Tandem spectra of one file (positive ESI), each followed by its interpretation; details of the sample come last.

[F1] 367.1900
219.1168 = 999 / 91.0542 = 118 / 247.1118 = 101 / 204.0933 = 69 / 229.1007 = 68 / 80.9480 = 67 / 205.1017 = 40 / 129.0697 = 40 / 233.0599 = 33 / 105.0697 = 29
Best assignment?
Tentative composition C23H27O4+. Observed at 5.8 min.
Peaks:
- 91.0542 C7H7+
- 129.0697 C10H9+
- 205.1017 C16H13+
- 219.1168 C17H15+
- 247.1118 C18H15O+

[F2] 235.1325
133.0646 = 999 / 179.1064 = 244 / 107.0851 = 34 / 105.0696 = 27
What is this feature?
The ion is C14H19O3+. Observed at 5.2 min.
Peaks:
- 133.0646 C9H9O+
- 179.1064 C11H15O2+ (loss of C3H4O)

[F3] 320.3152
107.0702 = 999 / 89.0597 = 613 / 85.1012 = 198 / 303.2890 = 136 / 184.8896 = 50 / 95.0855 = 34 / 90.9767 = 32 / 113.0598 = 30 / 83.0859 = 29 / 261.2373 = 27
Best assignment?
Likely formula C18H38O3 ([M+NH4]+, ion C18H42NO3+). Observed at 6.5 min.
Ranked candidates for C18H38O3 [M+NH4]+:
- 2-(2-tetradecoxyethoxy)ethanol, CCCCCCCCCCCCCCOCCOCCO 0.25
- CC(C)CCCCCCCCCCCOCCOCCO (in silico) 0.04
- other 0.71
Peaks:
- 85.1012 C6H13+
- 107.0702 C4H11O3+
- 303.2890 C18H39O3+ (loss of NH3)

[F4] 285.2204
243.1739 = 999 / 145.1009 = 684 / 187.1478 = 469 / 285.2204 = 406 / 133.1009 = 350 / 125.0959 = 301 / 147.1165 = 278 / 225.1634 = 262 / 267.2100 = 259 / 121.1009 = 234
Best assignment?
The ion is C20H29O+. Observed at 6.2 min.
Peaks:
- 121.1009 C9H13+
- 125.0959 C8H13O+
- 133.1009 C10H13+
- 145.1009 C11H13+
- 147.1165 C11H15+
- 187.1478 C14H19+ (loss of C6H10O)
- 225.1634 C17H21+ (loss of C3H8O)
- 243.1739 C17H23O+ (loss of C3H6)
- 267.2100 C20H27+ (loss of H2O)
- 285.2204 C20H29O+ (precursor)

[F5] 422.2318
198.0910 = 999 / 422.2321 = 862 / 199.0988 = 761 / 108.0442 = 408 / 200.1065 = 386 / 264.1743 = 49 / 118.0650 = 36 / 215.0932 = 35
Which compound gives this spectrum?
Tentative composition C26H32NO4+. Observed at 6.3 min.
Ranked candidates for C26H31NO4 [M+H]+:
- COc1cc2c(c(OC)c1)C(C)N(c1ccc(OC)c3c(OC)cc(C)cc13)C(C)C2 0.16
- CC#CC(CC(=O)OCC)c1ccc(NC(=O)C(C)Oc2cccc(C(C)C)c2)cc1 0.14
- COc1ccc(-c2ccc(CCC(=O)O)n2CCOc2cc(C)ccc2C(C)C)cc1 0.05
- CC#CC(CC(=O)O)c1ccc(NC(=O)C(C)Oc2cc(C)ccc2C(C)(C)C)cc1 0.04
- other 0.61
Peaks:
- 108.0442 C6H6NO+
- 198.0910 C13H12NO+
- 199.0988 C13H13NO+•
- 200.1065 C13H14NO+
- 264.1743 C19H22N+
- 422.2321 C26H32NO4+ (precursor)

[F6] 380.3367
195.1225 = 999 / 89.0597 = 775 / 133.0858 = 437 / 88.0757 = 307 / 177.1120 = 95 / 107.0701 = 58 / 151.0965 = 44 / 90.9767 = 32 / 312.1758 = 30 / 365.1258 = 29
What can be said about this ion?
The ion is C20H46NO5+. Observed at 5.7 min.
Peaks:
- 107.0701 C4H11O3+
- 151.0965 C6H15O4+
- 195.1225 C8H19O5+

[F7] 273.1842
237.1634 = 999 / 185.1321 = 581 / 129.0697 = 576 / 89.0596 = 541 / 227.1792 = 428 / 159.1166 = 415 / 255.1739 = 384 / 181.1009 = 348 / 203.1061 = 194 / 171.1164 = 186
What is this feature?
The ion is C18H25O2+. Observed at 5.4 min.
Peaks:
- 129.0697 C10H9+
- 159.1166 C12H15+
- 171.1164 C13H15+
- 185.1321 C14H17+ (loss of C4H8O2)
- 203.1061 C13H15O2+ (loss of C5H10)
- 227.1792 C17H23+ (loss of CH2O2)
- 237.1634 C18H21+ (loss of 2 H2O)
- 255.1739 C18H23O+ (loss of H2O)

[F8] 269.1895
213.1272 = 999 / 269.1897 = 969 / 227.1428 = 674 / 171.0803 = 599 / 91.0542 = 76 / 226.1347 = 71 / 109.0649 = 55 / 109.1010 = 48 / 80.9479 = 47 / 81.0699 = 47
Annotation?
The ion is C19H25O+. Observed at 5.7 min.
Peaks:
- 81.0699 C6H9+
- 91.0542 C7H7+
- 109.0649 C7H9O+
- 109.1010 C8H13+
- 171.0803 C12H11O+ (loss of C7H14)
- 213.1272 C15H17O+ (loss of C4H8)
- 227.1428 C16H19O+ (loss of C3H6)
- 269.1897 C19H25O+ (precursor)

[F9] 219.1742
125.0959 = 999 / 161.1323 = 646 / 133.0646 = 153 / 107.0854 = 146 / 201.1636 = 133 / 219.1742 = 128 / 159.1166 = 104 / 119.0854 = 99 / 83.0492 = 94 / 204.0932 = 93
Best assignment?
The ion is C15H23O+. Observed at 5.8 min.
Peaks:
- 83.0492 C5H7O+
- 107.0854 C8H11+
- 119.0854 C9H11+
- 125.0959 C8H13O+ (loss of C7H10)
- 133.0646 C9H9O+ (loss of C6H14)
- 159.1166 C12H15+ (loss of C3H8O)
- 161.1323 C12H17+ (loss of C3H6O)
- 201.1636 C15H21+ (loss of H2O)
- 219.1742 C15H23O+ (precursor)

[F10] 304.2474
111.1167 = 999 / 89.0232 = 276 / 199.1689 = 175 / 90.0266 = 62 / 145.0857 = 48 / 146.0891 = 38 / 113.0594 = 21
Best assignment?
Level 4: C16H34NO4+. Observed at 5.8 min.
Peaks:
- 89.0232 C3H5O3+
- 111.1167 C8H15+
- 145.0857 C7H13O3+
- 199.1689 C12H23O2+

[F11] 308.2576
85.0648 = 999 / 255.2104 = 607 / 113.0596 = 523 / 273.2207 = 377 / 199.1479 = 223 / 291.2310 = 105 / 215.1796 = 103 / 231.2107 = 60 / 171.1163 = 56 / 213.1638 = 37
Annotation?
Likely formula C19H30O2 ([M+NH4]+, ion C19H34NO2+). Observed at 5.7 min.
Ranked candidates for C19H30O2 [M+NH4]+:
- Androsterone, CC12CCC3C(CCC4CC(O)CCC43C)C1CCC2=O 0.11
- 3-Hydroxyandrostan-16-one, CC12CCC3C(CCC4CC(O)CCC43C)C1CC(=O)C2 0.11
- other 0.78
Peaks:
- 85.0648 C5H9O+
- 113.0596 C6H9O2+
- 215.1796 C16H23+ (loss of C3H11NO2)
- 231.2107 C17H27+ (loss of C2H7NO2)
- 255.2104 C19H27+ (loss of 2 H2O + NH3)
- 273.2207 C19H29O+ (loss of H2O + NH3)
- 291.2310 C19H31O2+ (loss of NH3)

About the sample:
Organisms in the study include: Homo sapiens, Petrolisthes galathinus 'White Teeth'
Instrument: Q Exactive
Study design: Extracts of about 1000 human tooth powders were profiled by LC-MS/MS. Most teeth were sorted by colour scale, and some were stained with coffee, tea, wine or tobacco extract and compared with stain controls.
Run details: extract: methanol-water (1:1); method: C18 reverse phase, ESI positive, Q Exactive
Data set: phase2 1000 teeth
MassIVE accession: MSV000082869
